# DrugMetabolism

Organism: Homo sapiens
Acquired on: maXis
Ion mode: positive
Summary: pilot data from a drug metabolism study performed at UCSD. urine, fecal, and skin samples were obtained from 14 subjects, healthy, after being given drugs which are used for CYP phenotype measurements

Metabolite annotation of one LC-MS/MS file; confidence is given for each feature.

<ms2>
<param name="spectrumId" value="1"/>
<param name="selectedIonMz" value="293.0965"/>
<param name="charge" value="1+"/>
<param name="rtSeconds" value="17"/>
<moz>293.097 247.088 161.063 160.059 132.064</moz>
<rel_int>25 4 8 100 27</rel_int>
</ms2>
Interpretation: [M+H]+ of C10H16N2O8: EDTA, O=C(O)CN(CCN(CC(=O)O)CC(=O)O)CC(=O)O. Estimated probability 0.94.
Structure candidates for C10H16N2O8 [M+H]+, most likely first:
- EDTA, O=C(O)CN(CCN(CC(=O)O)CC(=O)O)CC(=O)O 0.94
- not listed 0.06

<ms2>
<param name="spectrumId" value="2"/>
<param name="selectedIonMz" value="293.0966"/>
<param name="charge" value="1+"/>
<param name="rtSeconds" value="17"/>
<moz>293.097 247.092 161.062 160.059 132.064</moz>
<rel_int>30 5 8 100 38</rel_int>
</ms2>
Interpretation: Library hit: EDTA; C10H16N2O8; [M+H]+; O=C(O)CN(CCN(CC(=O)O)CC(=O)O)CC(=O)O.

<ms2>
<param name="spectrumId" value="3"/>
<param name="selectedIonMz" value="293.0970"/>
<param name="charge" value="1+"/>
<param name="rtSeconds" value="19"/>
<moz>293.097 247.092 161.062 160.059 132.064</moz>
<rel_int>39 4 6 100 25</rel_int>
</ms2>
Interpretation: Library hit: EDTA; C10H16N2O8; [M+H]+; O=C(O)CN(CCN(CC(=O)O)CC(=O)O)CC(=O)O.

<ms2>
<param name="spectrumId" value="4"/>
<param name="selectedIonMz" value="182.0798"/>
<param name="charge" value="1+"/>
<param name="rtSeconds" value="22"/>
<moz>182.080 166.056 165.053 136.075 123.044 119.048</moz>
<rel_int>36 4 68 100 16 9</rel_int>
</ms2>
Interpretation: Neutral formula C9H11NO3 ([M+H]+); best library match Tyrosine, SMILES NC(Cc1ccc(O)cc1)C(=O)O.

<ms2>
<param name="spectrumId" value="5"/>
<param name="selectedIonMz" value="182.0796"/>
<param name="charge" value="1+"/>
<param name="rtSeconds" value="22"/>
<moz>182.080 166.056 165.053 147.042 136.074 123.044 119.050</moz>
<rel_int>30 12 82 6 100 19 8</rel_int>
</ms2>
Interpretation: Tyrosine, C9H11NO3, [M+H]+, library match (level 2). SMILES NC(Cc1ccc(O)cc1)C(=O)O

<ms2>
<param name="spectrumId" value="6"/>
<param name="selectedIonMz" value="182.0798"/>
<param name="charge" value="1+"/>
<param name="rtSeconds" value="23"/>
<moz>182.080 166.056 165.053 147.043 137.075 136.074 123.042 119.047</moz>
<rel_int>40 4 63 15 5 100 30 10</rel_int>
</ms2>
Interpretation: Losses: H3N (ammonia) to 165.053, CH2O2 (formic acid (or H2O + CO)) to 136.074. Diagnostic: 136.074 tyrosine immonium. Putatively Tyrosine (C9H11NO3, [M+H]+): NC(Cc1ccc(O)cc1)C(=O)O

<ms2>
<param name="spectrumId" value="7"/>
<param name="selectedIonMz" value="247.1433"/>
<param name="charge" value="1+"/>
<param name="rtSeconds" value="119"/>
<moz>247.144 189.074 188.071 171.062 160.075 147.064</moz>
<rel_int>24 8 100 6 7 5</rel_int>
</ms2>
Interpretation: Fragment formulas: 188.071 C11H10NO2+, 160.075 C10H10NO+. Ion formula C14H19N2O2+; adduct and structure open. Estimated probability 0.95.

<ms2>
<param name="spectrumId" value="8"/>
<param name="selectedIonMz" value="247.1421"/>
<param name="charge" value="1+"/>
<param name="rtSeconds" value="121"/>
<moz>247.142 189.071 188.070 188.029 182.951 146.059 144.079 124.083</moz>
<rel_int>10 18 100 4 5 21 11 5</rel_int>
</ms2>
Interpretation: Ion formula C14H19N2O2+; adduct and structure open. Estimated probability 1.00.

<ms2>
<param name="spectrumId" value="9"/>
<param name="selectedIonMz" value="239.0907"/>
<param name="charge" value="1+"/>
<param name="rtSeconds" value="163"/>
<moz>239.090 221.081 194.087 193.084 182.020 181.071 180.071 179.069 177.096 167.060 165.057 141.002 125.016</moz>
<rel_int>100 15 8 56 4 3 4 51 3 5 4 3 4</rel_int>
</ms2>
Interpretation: Ion C12H15O5+, likely [M+H]+ of C12H14O5; structure open. Estimated probability 0.97.
Structure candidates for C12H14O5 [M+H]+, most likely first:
- 3-carboxy-4-methyl-5-propylene-2-furanpropanoic acid, CC=Cc1oc(CCC(=O)O)c(C(=O)O)c1C 0.35
- 3,4-dimethyl-5-carboxyethyl-2-furanacrylic acid, Cc1c(C=CC(=O)O)oc(CCC(=O)O)c1C 0.14
- CC1=CC(=O)C(CC(=O)O)(CC(=O)O)C(C)=C1 0.04
- CC1=CC=C(C)C(CC(=O)O)(CC(=O)O)C1=O 0.03
- not listed 0.44

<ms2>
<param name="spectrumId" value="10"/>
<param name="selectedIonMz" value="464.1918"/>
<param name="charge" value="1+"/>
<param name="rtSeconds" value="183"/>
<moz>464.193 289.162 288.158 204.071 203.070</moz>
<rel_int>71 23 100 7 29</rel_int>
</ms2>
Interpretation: Peaks explained: 288.158 C17H22NO3+, 203.070 C12H11O3+. Ion C23H30NO9+, likely [M+H]+ of C23H29NO9; structure open. Class: Organooxygen compounds. Estimated probability 0.93.
Structure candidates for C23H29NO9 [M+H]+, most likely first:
- COc1cc(C=CC=CC(=O)N2CCCCC2)ccc1OC1OC(C(=O)O)C(O)C(O)C1O (in silico) 0.20
- not listed 0.80

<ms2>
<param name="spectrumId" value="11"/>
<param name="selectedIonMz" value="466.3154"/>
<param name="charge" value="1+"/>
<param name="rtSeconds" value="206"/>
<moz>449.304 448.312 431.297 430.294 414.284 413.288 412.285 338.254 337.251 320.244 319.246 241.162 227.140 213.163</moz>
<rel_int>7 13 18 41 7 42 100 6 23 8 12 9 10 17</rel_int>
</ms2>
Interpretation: Level 3: C26H43NO6 | [M+H]+ | glycocholic acid or isomer | CC(CCC(=O)NCC(=O)O)C1CCC2C3C(O)CC4CC(O)CCC4(C)C3CC(O)C12C

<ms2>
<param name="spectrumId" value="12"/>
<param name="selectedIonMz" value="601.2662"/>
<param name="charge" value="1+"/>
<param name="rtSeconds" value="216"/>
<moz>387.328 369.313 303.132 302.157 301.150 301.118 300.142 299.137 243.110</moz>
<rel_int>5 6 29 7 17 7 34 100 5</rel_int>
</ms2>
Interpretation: Ion C33H37N4O7+, likely [M+H]+ of C33H36N4O7; structure open. Estimated probability 0.90.

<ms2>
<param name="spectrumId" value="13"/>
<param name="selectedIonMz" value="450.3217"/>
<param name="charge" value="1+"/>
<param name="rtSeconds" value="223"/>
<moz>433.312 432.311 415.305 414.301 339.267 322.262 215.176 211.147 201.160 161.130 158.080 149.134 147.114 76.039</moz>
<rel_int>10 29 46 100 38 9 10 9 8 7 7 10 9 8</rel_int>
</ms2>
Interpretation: C26H43NO5, [M+H]+: Glycoursodeoxycholic acid or an isomer (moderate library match). CC(CCC(=O)NCC(=O)O)C1CCC2C3C(O)CC4CC(O)CCC4(C)C3CCC12C Alternative with the same formula: Glycohyodeoxycholic acid (CC(CCC(=O)NCC(=O)O)C1CCC2C3CC(O)C4CC(O)CCC4(C)C3CCC12C).

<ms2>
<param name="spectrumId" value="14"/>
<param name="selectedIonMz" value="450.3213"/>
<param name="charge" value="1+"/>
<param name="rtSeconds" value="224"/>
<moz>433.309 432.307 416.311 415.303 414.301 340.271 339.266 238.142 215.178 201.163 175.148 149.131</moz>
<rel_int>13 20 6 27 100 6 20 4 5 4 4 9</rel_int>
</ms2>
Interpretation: The precursor loses H2O (water) to 432.307, H4O2 (two waters) to 414.301. Level 3: C26H43NO5 | [M+H]+ | Glycoursodeoxycholic acid or isomer | CC(CCC(=O)NCC(=O)O)C1CCC2C3C(O)CC4CC(O)CCC4(C)C3CCC12C Alternative with the same formula: Glycohyodeoxycholic acid (CC(CCC(=O)NCC(=O)O)C1CCC2C3CC(O)C4CC(O)CCC4(C)C3CCC12C).

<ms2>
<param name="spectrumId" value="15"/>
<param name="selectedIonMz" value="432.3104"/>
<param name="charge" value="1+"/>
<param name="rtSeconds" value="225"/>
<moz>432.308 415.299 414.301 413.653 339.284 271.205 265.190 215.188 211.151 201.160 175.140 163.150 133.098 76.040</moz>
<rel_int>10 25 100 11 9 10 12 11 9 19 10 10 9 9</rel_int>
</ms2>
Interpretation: Ion formula C26H42NO4+; adduct and structure open. Estimated probability 0.99.

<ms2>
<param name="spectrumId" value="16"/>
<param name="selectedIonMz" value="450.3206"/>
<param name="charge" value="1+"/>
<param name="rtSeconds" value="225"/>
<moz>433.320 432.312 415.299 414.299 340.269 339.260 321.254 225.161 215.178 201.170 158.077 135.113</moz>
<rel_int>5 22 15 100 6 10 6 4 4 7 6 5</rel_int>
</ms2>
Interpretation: Tentative: Glycoursodeoxycholic acid (C26H43NO5, [M+H]+), CC(CCC(=O)NCC(=O)O)C1CCC2C3C(O)CC4CC(O)CCC4(C)C3CCC12C, or a close isomer. Ambiguous: Glycohyodeoxycholic acid (CC(CCC(=O)NCC(=O)O)C1CCC2C3CC(O)C4CC(O)CCC4(C)C3CCC12C) fits too.

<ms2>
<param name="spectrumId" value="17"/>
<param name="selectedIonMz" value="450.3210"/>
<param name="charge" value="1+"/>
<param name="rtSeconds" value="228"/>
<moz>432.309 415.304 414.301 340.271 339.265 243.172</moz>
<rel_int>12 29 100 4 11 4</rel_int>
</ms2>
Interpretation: Peaks explained: 432.309 C26H42NO4+, 414.301 C26H40NO3+, 339.265 C24H35O+, 243.172 C17H23O+. Glycoursodeoxycholic acid, CC(CCC(=O)NCC(=O)O)C1CCC2C3C(O)CC4CC(O)CCC4(C)C3CCC12C or a close isomer (C26H43NO5, [M+H]+). Class: Steroids and steroid derivatives. Estimated probability 0.97.

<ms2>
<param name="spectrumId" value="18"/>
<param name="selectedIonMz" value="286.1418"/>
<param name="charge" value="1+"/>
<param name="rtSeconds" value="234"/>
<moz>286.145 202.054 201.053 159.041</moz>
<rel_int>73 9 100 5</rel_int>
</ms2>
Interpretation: Ion formula C17H20NO3+; adduct and structure open. Class: Benzodioxoles. Estimated probability 0.92.

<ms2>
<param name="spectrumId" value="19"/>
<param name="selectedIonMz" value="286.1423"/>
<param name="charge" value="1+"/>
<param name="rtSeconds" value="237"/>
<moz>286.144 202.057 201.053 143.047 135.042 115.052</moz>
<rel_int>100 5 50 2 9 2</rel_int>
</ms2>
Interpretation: Peaks explained: 201.053 C12H9O3+, 135.042 C8H7O2+, 115.052 C9H7+. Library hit: Piperine; C17H19NO3; [M+H]+; O=C(C=CC=Cc1ccc2c(c1)OCO2)N1CCCCC1.

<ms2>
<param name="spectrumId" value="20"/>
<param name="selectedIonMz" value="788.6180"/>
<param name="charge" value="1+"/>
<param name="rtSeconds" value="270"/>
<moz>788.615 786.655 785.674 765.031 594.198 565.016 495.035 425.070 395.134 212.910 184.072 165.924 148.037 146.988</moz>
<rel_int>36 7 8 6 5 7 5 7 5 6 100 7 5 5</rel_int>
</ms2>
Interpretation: [M+H]+ of PC 36:1, C44H86NO8P (rule-based lipid annotation).
